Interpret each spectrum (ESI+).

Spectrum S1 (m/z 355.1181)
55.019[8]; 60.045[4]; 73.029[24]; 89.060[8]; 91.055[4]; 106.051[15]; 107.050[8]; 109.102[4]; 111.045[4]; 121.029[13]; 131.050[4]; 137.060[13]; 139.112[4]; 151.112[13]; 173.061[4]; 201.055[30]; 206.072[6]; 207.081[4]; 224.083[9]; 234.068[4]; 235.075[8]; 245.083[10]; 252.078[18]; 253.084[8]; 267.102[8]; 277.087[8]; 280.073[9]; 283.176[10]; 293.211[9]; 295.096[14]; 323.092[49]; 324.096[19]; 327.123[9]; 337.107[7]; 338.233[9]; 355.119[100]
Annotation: Ion formula C20H19O6+; adduct and structure open. Estimated probability 1.00. It comes off at 871 s.
Peak formulas, by exact mass: 355.119: precursor; 323.092: C19H15O5+ (loss of CH4O); 277.087: C18H13O3+ (loss of C2H6O3); 267.102: C17H15O3+ (loss of C3H4O3); 245.083: C14H13O4+ (loss of C6H6O2); 207.081: C15H11O+ (loss of C5H8O5); 201.055: C12H9O3+ (loss of C8H10O3); 173.061: C11H9O2+ (loss of C9H10O4); 137.060: C8H9O2+; 131.050: C9H7O+; 121.029: C7H5O2+; 111.045: C6H7O2+; 109.102: C8H13+; 107.050: C7H7O+; 91.055: C7H7+; 89.060: C4H9O2+; 73.029: C3H5O2+; 55.019: C3H3O+

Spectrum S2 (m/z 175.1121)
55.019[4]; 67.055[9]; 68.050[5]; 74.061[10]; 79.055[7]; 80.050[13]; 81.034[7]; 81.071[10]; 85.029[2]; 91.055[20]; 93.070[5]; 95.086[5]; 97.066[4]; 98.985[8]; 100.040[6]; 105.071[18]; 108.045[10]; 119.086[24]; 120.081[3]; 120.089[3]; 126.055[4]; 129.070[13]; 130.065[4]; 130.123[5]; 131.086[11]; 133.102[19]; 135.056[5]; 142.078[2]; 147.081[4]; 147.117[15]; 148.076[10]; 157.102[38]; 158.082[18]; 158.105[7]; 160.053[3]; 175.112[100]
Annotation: Ion formula C12H15O+; adduct and structure open. Possibly formed in the source. Estimated probability 1.00. It comes off at 872 s.
Peak formulas, by exact mass: 175.112: precursor; 157.102: C12H13+ (loss of H2O); 147.117: C11H15+ (loss of CO); 147.081: C10H11O+ (loss of C2H4); 133.102: C10H13+ (loss of C2H2O); 131.086: C10H11+ (loss of C2H4O); 129.070: C10H9+ (loss of C2H6O); 119.086: C9H11+ (loss of C3H4O); 105.071: C8H9+ (loss of C4H6O); 97.066: C6H9O+ (loss of C6H6); 95.086: C7H11+ (loss of C5H4O); 93.070: C7H9+ (loss of C5H6O); 91.055: C7H7+ (loss of C5H8O); 81.071: C6H9+ (loss of C6H6O); 81.034: C5H5O+ (loss of C7H10); 79.055: C6H7+ (loss of C6H8O); 67.055: C5H7+ (loss of C7H8O); 55.019: C3H3O+ (loss of C9H12)

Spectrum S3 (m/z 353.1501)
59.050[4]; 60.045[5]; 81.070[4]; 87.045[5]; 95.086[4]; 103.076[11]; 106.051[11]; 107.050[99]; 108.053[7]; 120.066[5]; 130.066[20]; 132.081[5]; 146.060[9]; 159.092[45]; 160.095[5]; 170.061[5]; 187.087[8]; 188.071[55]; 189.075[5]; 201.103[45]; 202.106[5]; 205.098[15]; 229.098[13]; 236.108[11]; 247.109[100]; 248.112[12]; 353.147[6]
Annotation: Ion formula C20H21N2O4+; adduct and structure open. Class: Carboxylic acids and derivatives. Estimated probability 0.95. It comes off at 873 s.
Peak formulas, by exact mass: 247.109: C13H15N2O3+ (loss of C7H6O); 236.108: C16H14NO+ (loss of C4H7NO3); 229.098: C13H13N2O2+ (loss of C7H8O2); 205.098: C11H13N2O2+ (loss of C9H8O2); 201.103: C12H13N2O+ (loss of C8H8O3); 188.071: C11H10NO2+ (loss of C9H11NO2); 187.087: C11H11N2O+ (loss of C9H10O3); 170.061: C11H8NO+ (loss of C9H13NO3); 159.092: C10H11N2+ (loss of C10H10O4); 146.060: C9H8NO+; 132.081: C9H10N+; 130.066: C9H8N+; 120.066: C4H10NO3+; 107.050: C7H7O+; 106.051: C3H8NO3+; 103.076: C5H11O2+; 95.086: C7H11+; 87.045: C4H7O2+; 81.070: C6H9+; 60.045: C2H6NO+; 59.050: C3H7O+

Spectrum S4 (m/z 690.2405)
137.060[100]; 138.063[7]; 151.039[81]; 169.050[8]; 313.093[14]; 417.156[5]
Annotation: Ion C33H40NO15+, likely [M+NH4]+ of C33H36O15; structure open. Class: Tannins. Estimated probability 0.94. It comes off at 874 s.
Peak formulas, by exact mass: 417.156: C22H25O8+; 313.093: C14H17O8+; 169.050: C8H9O4+; 151.039: C8H7O3+; 137.060: C8H9O2+

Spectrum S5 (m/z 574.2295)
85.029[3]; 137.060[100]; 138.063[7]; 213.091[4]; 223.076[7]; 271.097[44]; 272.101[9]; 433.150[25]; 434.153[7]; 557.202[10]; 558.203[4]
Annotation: Ion C29H36NO11+, likely [M+NH4]+ of C29H32O11; structure open. Estimated probability 0.98. It comes off at 874 s.
Peak formulas, by exact mass: 271.097: C16H15O4+; 223.076: C15H11O2+; 213.091: C14H13O2+; 137.060: C8H9O2+

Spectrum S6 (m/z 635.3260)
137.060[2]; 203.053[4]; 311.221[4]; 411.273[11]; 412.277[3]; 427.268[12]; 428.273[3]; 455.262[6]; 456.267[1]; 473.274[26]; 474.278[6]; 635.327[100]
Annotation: Ion C28H52NaO14+, likely [M+Na]+ of C28H52O14; structure open. Estimated probability 0.96. It comes off at 875 s.
Peak formulas, by exact mass: 635.327: precursor; 473.274: C22H42NaO9+ (loss of C6H10O5); 411.273: C21H40NaO6+; 311.221: C16H32NaO4+; 203.053: C6H12NaO6+; 137.060: C8H9O2+
Candidates for C28H52O14 [M+Na]+, with the chance of each: 6% CC(CCCCCCCCCCCC(CC(=O)O)OC1OC(CO)C(O)C(O)C1O)OC1OC(CO)C(O)C(O)C1O (in silico); 5% O=C(O)C(O)CCCCCCCCCCCCCCOC1OC(CO)C(OC2OC(CO)C(O)C(O)C2O)C(O)C1O; 4% O=C(O)CCCCCCCCCCCCCC(O)COC1OC(CO)C(OC2OC(CO)C(O)C(O)C2O)C(O)C1O; 85% other

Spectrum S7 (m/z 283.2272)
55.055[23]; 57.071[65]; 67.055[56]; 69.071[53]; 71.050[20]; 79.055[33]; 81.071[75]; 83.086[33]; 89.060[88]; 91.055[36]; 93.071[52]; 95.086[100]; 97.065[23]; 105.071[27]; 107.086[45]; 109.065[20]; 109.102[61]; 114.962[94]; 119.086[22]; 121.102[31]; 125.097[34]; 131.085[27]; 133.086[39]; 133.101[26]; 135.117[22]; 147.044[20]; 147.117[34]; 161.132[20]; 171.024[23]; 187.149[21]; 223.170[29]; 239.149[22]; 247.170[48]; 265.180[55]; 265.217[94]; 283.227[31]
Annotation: Ion C17H31O3+, likely [M+H]+ of C17H30O3; structure open. Estimated probability 0.94. It comes off at 875 s.
Peak formulas, by exact mass: 283.227: precursor; 223.170: C14H23O2+ (loss of C3H8O); 187.149: C14H19+ (loss of C3H12O3); 147.117: C11H15+ (loss of C6H16O3); 135.117: C10H15+ (loss of C7H16O3); 133.101: C10H13+ (loss of C7H18O3); 131.085: C10H11+ (loss of C7H20O3); 125.097: C8H13O+ (loss of C9H18O2); 121.102: C9H13+ (loss of C8H18O3); 119.086: C9H11+ (loss of C8H20O3); 109.102: C8H13+ (loss of C9H18O3); 109.065: C7H9O+ (loss of C10H22O2); 107.086: C8H11+ (loss of C9H20O3); 105.071: C8H9+ (loss of C9H22O3); 97.065: C6H9O+ (loss of C11H22O2); 95.086: C7H11+ (loss of C10H20O3); 93.071: C7H9+ (loss of C10H22O3); 91.055: C7H7+ (loss of C10H24O3); 83.086: C6H11+; 81.071: C6H9+; 79.055: C6H7+; 71.050: C4H7O+; 69.071: C5H9+; 67.055: C5H7+; 57.071: C4H9+; 55.055: C4H7+

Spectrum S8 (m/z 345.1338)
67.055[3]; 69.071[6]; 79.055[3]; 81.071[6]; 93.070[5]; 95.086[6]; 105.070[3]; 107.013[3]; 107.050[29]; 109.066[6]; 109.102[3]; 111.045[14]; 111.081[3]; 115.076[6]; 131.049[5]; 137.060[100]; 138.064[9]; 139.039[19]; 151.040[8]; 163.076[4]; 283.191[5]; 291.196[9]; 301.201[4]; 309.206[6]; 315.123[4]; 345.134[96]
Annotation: Ion C19H21O6+, likely [M+H]+ of C19H20O6; structure open. Estimated probability 0.79. It comes off at 877 s.
Peak formulas, by exact mass: 345.134: precursor; 151.040: C8H7O3+ (loss of C11H14O3); 139.039: C7H7O3+; 137.060: C8H9O2+; 131.049: C9H7O+; 115.076: C6H11O2+; 111.045: C6H7O2+; 109.066: C7H9O+; 107.050: C7H7O+; 95.086: C7H11+; 93.070: C7H9+; 81.071: C6H9+; 69.071: C5H9+

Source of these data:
Organism: Cyrtopodium glutiniferum
Mass spectrometer: Q Exactive Plus
Preparation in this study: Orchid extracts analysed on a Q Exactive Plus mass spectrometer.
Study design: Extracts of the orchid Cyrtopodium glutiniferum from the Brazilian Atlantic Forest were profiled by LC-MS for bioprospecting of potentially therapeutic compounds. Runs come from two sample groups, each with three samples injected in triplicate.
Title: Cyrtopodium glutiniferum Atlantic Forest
